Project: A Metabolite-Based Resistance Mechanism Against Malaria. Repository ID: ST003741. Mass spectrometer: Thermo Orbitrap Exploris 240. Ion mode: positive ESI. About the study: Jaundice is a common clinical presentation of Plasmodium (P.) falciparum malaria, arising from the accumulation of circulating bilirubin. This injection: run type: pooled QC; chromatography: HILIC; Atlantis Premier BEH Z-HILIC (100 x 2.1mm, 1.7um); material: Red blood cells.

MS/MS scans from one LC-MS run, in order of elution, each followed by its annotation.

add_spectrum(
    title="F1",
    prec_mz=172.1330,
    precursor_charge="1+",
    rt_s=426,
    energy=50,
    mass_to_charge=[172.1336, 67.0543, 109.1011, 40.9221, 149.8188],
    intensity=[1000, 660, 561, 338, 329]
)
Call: The ion is C9H18NO2+. (p = 0.99).
Assigned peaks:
67.0543 = C5H7+
109.1011 = C8H13+
172.1336 = C9H18NO2+ precursor

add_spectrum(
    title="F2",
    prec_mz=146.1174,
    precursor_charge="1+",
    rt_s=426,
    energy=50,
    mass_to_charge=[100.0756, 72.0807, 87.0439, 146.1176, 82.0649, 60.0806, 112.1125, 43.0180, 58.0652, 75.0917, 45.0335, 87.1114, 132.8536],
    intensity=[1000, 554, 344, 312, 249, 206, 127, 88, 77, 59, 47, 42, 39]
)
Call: The ion is C7H16NO2+. (p = 0.99).
Assigned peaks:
43.0180 = C2H3O+
45.0335 = C2H5O+
58.0652 = C3H8N+
60.0806 = C3H10N+
72.0807 = C4H10N+
82.0649 = C5H8N+
87.0439 = C4H7O2+
100.0756 = C5H10NO+
146.1176 = C7H16NO2+ precursor

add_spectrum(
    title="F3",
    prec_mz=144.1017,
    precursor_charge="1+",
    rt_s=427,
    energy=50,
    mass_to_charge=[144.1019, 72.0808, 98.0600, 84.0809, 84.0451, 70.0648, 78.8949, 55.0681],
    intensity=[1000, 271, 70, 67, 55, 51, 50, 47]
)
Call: The ion is C7H14NO2+. (p = 0.99).
Assigned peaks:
70.0648 = C4H8N+
72.0808 = C4H10N+
84.0451 = C4H6NO+
84.0809 = C5H10N+
98.0600 = C5H8NO+
144.1019 = C7H14NO2+ precursor
